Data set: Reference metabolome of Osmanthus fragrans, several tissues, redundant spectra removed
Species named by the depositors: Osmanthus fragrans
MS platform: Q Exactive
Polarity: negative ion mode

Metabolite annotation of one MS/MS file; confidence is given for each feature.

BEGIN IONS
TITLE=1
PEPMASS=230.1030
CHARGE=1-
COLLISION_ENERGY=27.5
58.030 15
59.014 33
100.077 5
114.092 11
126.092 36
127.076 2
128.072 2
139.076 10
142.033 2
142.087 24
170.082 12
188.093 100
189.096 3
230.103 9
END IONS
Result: Composition C10H16NO5-; not identified further. Likely class: Carboxylic acids and derivatives. (p = 0.99).
Annotated peaks: 58.030 = C2H4NO-; 59.014 = C2H3O2-; 100.077 = C5H10NO-; 114.092 = C6H12NO-; 126.092 = C7H12NO-; 139.076 = C8H11O2-; 142.087 = C7H12NO2-; 170.082 = C8H12NO3-; 188.093 = C8H14NO4-; 230.103 = precursor

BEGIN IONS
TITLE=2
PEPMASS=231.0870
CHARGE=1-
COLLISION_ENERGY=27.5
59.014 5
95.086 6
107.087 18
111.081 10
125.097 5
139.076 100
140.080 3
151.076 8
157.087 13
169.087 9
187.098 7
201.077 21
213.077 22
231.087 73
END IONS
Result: Likely formula C10H16O6 ([M-H]-, ion C10H15O6-). (p = 0.98).
Annotated peaks: 59.014 = C2H3O2-; 95.086 = C7H11-; 107.087 = C8H11-; 111.081 = C7H11O-; 125.097 = C8H13O-; 139.076 = C8H11O2-; 151.076 = C9H11O2-; 157.087 = C8H13O3-; 169.087 = C9H13O3-; 187.098 = C9H15O4-; 201.077 = C9H13O5-; 213.077 = C10H13O5-; 231.087 = precursor
Chance of each structure for C10H16O6 [M-H]-: Isatinecic acid, CC=C(CC(C)C(O)(CO)C(=O)O)C(=O)O (15%); not listed (85%)

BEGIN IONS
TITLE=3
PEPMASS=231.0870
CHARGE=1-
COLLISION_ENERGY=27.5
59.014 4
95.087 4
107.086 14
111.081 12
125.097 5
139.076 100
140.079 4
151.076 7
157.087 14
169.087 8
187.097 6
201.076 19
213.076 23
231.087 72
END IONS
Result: Likely formula C10H16O6 ([M-H]-, ion C10H15O6-). (p = 0.98).
Annotated peaks: 95.087 = C7H11-; 107.086 = C8H11-; 111.081 = C7H11O-; 125.097 = C8H13O-; 139.076 = C8H11O2-; 151.076 = C9H11O2-; 157.087 = C8H13O3-; 169.087 = C9H13O3-; 201.076 = C9H13O5-; 231.087 = precursor
Chance of each structure for C10H16O6 [M-H]-: Isatinecic acid, CC=C(CC(C)C(O)(CO)C(=O)O)C(=O)O (15%); not listed (85%)

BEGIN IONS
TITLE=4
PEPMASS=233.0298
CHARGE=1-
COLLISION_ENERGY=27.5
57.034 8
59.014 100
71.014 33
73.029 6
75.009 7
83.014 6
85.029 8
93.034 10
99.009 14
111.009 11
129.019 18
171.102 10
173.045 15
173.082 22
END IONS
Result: Likely formula C8H10O8 ([M-H]-, ion C8H9O8-). (p = 0.95).
Annotated peaks: 57.034 = C3H5O-; 59.014 = C2H3O2-; 71.014 = C3H3O2-; 73.029 = C3H5O2-; 75.009 = C2H3O3-; 83.014 = C4H3O2-; 85.029 = C4H5O2-; 93.034 = C6H5O-; 99.009 = C4H3O3-; 111.009 = C5H3O3-; 129.019 = C5H5O4-

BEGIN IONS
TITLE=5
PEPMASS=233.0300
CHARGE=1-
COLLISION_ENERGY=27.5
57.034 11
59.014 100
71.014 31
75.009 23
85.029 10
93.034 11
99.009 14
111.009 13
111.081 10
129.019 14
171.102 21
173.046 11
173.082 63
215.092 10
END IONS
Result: Likely formula C8H10O8 ([M-H]-, ion C8H9O8-). (p = 0.91).
Annotated peaks: 57.034 = C3H5O-; 59.014 = C2H3O2-; 71.014 = C3H3O2-; 75.009 = C2H3O3-; 85.029 = C4H5O2-; 93.034 = C6H5O-; 99.009 = C4H3O3-; 111.009 = C5H3O3-; 129.019 = C5H5O4-
